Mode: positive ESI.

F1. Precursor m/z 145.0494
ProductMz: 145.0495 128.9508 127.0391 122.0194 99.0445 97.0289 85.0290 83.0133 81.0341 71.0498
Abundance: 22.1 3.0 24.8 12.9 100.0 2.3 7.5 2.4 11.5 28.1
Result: The ion is C6H9O4+. Confidence 1.00. tR 81 s.
Annotated peaks: 145.0495 C6H9O4+ precursor | 127.0391 C6H7O3+ (loss of H2O) | 99.0445 C5H7O2+ (loss of CH2O2) | 85.0290 C4H5O2+ (loss of C2H4O2) | 81.0341 C5H5O+ (loss of CH2O2 + H2O) | 71.0498 C4H7O+ (loss of C2H2O3)

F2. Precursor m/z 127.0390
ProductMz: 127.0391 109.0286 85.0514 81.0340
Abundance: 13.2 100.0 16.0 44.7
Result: The ion is C6H7O3+. Confidence 1.00. tR 81 s.
Annotated peaks: 127.0391 C6H7O3+ precursor | 109.0286 C6H5O2+ (loss of H2O) | 81.0340 C5H5O+ (loss of CH2O2)

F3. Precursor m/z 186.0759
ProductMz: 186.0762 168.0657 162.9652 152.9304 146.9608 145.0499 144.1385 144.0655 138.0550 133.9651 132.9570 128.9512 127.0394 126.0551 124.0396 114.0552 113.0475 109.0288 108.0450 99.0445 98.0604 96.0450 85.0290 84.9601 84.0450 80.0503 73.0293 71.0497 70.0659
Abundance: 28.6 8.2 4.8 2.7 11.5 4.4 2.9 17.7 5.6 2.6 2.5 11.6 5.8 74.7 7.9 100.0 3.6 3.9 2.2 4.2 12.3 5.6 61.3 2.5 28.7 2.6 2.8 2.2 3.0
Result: The ion is C8H12NO4+. Confidence 1.00. tR 81 s.
Annotated peaks: 186.0762 C8H12NO4+ precursor | 168.0657 C8H10NO3+ (loss of H2O) | 145.0499 C6H9O4+ (loss of C2H3N) | 144.0655 C6H10NO3+ (loss of C2H2O) | 138.0550 C7H8NO2+ (loss of CH4O2) | 127.0394 C6H7O3+ (loss of C2H5NO) | 126.0551 C6H8NO2+ (loss of C2H4O2) | 124.0396 C6H6NO2+ (loss of C2H6O2) | 114.0552 C5H8NO2+ (loss of C3H4O2) | 99.0445 C5H7O2+ (loss of C3H5NO2) | 98.0604 C5H8NO+ (loss of C3H4O3) | 96.0450 C5H6NO+ (loss of C3H6O3) | 85.0290 C4H5O2+ | 84.0450 C4H6NO+

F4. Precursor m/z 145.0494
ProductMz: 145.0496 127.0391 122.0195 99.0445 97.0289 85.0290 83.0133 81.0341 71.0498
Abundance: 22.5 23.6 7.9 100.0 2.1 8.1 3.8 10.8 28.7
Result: The ion is C6H9O4+. Confidence 1.00. tR 105 s.
Annotated peaks: 145.0496 C6H9O4+ precursor | 127.0391 C6H7O3+ (loss of H2O) | 99.0445 C5H7O2+ (loss of CH2O2) | 85.0290 C4H5O2+ (loss of C2H4O2) | 81.0341 C5H5O+ (loss of CH2O2 + H2O) | 71.0498 C4H7O+ (loss of C2H2O3)

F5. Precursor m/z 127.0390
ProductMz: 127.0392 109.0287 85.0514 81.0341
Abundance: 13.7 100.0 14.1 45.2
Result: The ion is C6H7O3+. Confidence 1.00. tR 106 s.
Annotated peaks: 127.0392 C6H7O3+ precursor | 109.0287 C6H5O2+ (loss of H2O) | 81.0341 C5H5O+ (loss of CH2O2)

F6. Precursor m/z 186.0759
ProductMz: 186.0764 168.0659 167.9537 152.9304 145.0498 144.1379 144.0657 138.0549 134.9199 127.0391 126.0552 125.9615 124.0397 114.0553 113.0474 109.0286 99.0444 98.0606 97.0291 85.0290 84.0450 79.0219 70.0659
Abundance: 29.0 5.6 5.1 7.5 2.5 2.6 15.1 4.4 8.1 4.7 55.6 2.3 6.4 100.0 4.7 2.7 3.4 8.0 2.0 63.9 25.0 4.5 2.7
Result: The ion is C8H12NO4+. Confidence 1.00. tR 106 s.
Annotated peaks: 186.0764 C8H12NO4+ precursor | 168.0659 C8H10NO3+ (loss of H2O) | 144.0657 C6H10NO3+ (loss of C2H2O) | 138.0549 C7H8NO2+ (loss of CH4O2) | 127.0391 C6H7O3+ (loss of C2H5NO) | 126.0552 C6H8NO2+ (loss of C2H4O2) | 124.0397 C6H6NO2+ (loss of C2H6O2) | 114.0553 C5H8NO2+ (loss of C3H4O2) | 98.0606 C5H8NO+ (loss of C3H4O3) | 85.0290 C4H5O2+ | 84.0450 C4H6NO+

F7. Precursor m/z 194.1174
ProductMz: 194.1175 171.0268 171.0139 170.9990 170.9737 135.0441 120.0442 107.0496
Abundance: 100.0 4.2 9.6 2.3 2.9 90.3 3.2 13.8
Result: The ion is C11H16NO2+. Confidence 0.99. tR 108 s.
Annotated peaks: 194.1175 C11H16NO2+ precursor | 135.0441 C8H7O2+ (loss of C3H9N) | 107.0496 C7H7O+ (loss of C4H9NO)

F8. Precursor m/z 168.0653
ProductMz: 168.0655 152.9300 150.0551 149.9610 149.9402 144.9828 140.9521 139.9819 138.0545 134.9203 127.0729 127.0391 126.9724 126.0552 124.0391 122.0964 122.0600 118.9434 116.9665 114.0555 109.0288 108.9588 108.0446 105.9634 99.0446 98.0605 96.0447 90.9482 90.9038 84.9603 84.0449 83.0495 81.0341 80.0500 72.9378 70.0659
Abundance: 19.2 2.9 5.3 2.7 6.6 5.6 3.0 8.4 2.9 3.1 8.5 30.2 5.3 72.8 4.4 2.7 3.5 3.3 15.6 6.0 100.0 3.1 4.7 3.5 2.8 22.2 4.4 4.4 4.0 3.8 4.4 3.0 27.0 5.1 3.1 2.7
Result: The ion is C8H10NO3+. Confidence 0.99. tR 118 s.
Annotated peaks: 168.0655 C8H10NO3+ precursor | 150.0551 C8H8NO2+ (loss of H2O) | 127.0391 C6H7O3+ (loss of C2H3N) | 126.0552 C6H8NO2+ (loss of C2H2O) | 124.0391 C6H6NO2+ (loss of C2H4O) | 114.0555 C5H8NO2+ (loss of C3H2O) | 109.0288 C6H5O2+ (loss of C2H5NO) | 108.0446 C6H6NO+ (loss of C2H4O2) | 98.0605 C5H8NO+ (loss of C3H2O2) | 96.0447 C5H6NO+ (loss of C3H4O2) | 84.0449 C4H6NO+ (loss of C4H4O2) | 81.0341 C5H5O+ (loss of C3H5NO2) | 80.0500 C5H6N+ (loss of C3H4O3)

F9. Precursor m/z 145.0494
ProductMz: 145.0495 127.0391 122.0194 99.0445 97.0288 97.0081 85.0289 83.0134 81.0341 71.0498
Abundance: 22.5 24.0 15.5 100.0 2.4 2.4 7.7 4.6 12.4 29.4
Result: The ion is C6H9O4+. Confidence 1.00. tR 128 s.
Annotated peaks: 145.0495 C6H9O4+ precursor | 127.0391 C6H7O3+ (loss of H2O) | 99.0445 C5H7O2+ (loss of CH2O2) | 85.0289 C4H5O2+ (loss of C2H4O2) | 83.0134 C4H3O2+ (loss of C2H6O2) | 81.0341 C5H5O+ (loss of CH2O2 + H2O) | 71.0498 C4H7O+ (loss of C2H2O3)

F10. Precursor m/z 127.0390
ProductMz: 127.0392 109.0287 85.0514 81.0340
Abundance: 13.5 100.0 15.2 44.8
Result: The ion is C6H7O3+. Confidence 1.00. tR 129 s.
Annotated peaks: 127.0392 C6H7O3+ precursor | 109.0287 C6H5O2+ (loss of H2O) | 81.0340 C5H5O+ (loss of CH2O2)

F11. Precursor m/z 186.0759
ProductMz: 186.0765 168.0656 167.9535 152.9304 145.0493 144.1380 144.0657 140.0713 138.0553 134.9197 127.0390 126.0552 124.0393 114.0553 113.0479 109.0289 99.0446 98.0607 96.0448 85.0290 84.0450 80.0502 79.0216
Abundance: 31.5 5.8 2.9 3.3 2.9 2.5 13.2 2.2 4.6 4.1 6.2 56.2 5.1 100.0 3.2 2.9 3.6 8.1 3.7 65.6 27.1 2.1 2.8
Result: The ion is C8H12NO4+. Confidence 1.00. tR 129 s.
Annotated peaks: 186.0765 C8H12NO4+ precursor | 168.0656 C8H10NO3+ (loss of H2O) | 144.0657 C6H10NO3+ (loss of C2H2O) | 138.0553 C7H8NO2+ (loss of CH4O2) | 127.0390 C6H7O3+ (loss of C2H5NO) | 126.0552 C6H8NO2+ (loss of C2H4O2) | 124.0393 C6H6NO2+ (loss of C2H6O2) | 114.0553 C5H8NO2+ (loss of C3H4O2) | 98.0607 C5H8NO+ (loss of C3H4O3) | 85.0290 C4H5O2+ | 84.0450 C4H6NO+

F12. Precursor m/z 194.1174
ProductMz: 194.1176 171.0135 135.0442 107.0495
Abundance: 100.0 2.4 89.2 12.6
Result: The ion is C11H16NO2+. Confidence 1.00. tR 132 s.
Annotated peaks: 194.1176 C11H16NO2+ precursor | 135.0442 C8H7O2+ (loss of C3H9N) | 107.0495 C7H7O+ (loss of C4H9NO)

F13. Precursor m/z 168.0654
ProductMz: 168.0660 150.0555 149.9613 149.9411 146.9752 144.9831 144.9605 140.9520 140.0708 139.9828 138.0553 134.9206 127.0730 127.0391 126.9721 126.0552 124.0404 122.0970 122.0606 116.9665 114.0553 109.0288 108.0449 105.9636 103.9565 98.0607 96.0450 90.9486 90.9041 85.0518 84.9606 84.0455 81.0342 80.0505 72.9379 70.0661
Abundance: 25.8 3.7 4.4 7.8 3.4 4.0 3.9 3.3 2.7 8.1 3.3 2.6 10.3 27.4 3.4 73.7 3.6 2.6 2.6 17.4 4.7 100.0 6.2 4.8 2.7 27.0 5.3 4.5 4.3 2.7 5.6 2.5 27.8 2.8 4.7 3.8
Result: The ion is C8H10NO3+. Confidence 0.99. tR 142 s.
Annotated peaks: 168.0660 C8H10NO3+ precursor | 127.0391 C6H7O3+ (loss of C2H3N) | 126.0552 C6H8NO2+ (loss of C2H2O) | 114.0553 C5H8NO2+ (loss of C3H2O) | 109.0288 C6H5O2+ (loss of C2H5NO) | 108.0449 C6H6NO+ (loss of C2H4O2) | 98.0607 C5H8NO+ (loss of C3H2O2) | 96.0450 C5H6NO+ (loss of C3H4O2) | 81.0342 C5H5O+ (loss of C3H5NO2)

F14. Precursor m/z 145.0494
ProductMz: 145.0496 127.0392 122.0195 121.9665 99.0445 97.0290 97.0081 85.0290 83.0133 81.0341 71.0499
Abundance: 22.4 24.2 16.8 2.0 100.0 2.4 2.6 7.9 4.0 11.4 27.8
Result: The ion is C6H9O4+. Confidence 1.00. tR 152 s.
Annotated peaks: 145.0496 C6H9O4+ precursor | 127.0392 C6H7O3+ (loss of H2O) | 99.0445 C5H7O2+ (loss of CH2O2) | 85.0290 C4H5O2+ (loss of C2H4O2) | 81.0341 C5H5O+ (loss of CH2O2 + H2O) | 71.0499 C4H7O+ (loss of C2H2O3)

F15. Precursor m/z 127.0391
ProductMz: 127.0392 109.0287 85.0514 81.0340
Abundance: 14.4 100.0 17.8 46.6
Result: The ion is C6H7O3+. Confidence 1.00. tR 152 s.
Annotated peaks: 127.0392 C6H7O3+ precursor | 109.0287 C6H5O2+ (loss of H2O) | 81.0340 C5H5O+ (loss of CH2O2)

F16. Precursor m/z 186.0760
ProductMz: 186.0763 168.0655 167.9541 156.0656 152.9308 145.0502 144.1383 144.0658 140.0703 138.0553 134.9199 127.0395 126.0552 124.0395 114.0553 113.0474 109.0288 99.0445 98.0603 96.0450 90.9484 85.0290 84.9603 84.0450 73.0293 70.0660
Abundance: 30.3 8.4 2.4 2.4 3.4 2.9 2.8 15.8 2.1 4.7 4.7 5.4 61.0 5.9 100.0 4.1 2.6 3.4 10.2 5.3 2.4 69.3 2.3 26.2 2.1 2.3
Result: The ion is C8H12NO4+. Confidence 1.00. tR 153 s.
Annotated peaks: 186.0763 C8H12NO4+ precursor | 168.0655 C8H10NO3+ (loss of H2O) | 144.0658 C6H10NO3+ (loss of C2H2O) | 138.0553 C7H8NO2+ (loss of CH4O2) | 127.0395 C6H7O3+ (loss of C2H5NO) | 126.0552 C6H8NO2+ (loss of C2H4O2) | 124.0395 C6H6NO2+ (loss of C2H6O2) | 114.0553 C5H8NO2+ (loss of C3H4O2) | 98.0603 C5H8NO+ (loss of C3H4O3) | 96.0450 C5H6NO+ (loss of C3H6O3) | 85.0290 C4H5O2+ | 84.0450 C4H6NO+

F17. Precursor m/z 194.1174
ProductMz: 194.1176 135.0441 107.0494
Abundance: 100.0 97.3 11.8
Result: The ion is C11H16NO2+. Confidence 0.99. tR 156 s.
Annotated peaks: 194.1176 C11H16NO2+ precursor | 135.0441 C8H7O2+ (loss of C3H9N) | 107.0494 C7H7O+ (loss of C4H9NO)

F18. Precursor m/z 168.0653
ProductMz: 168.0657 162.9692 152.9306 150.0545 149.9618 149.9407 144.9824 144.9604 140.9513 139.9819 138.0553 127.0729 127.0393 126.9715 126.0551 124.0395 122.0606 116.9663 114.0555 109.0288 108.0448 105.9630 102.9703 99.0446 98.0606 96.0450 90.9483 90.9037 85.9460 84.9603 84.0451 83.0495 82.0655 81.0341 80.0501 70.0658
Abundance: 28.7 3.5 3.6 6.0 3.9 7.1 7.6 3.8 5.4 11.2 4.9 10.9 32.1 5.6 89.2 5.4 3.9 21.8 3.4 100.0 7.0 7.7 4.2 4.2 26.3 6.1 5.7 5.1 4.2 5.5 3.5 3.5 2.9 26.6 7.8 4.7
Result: The ion is C8H10NO3+. Confidence 0.99. tR 166 s.
Annotated peaks: 168.0657 C8H10NO3+ precursor | 150.0545 C8H8NO2+ (loss of H2O) | 138.0553 C7H8NO2+ (loss of CH2O) | 127.0393 C6H7O3+ (loss of C2H3N) | 126.0551 C6H8NO2+ (loss of C2H2O) | 124.0395 C6H6NO2+ (loss of C2H4O) | 109.0288 C6H5O2+ (loss of C2H5NO) | 108.0448 C6H6NO+ (loss of C2H4O2) | 99.0446 C5H7O2+ (loss of C3H3NO) | 98.0606 C5H8NO+ (loss of C3H2O2) | 96.0450 C5H6NO+ (loss of C3H4O2) | 81.0341 C5H5O+ (loss of C3H5NO2) | 80.0501 C5H6N+ (loss of C3H4O3) | 70.0658 C4H8N+ (loss of C4H2O3)

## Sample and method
Study design: Ocean sediments from the Arctic and the Gulf of Maine were profiled by untargeted metabolomics. The runs are single environmental samples with no treatment groups.
Sample: run type: blank; method: UHPLC Q Exactive Orbitrap
Project: Ocean Sediments
Accession: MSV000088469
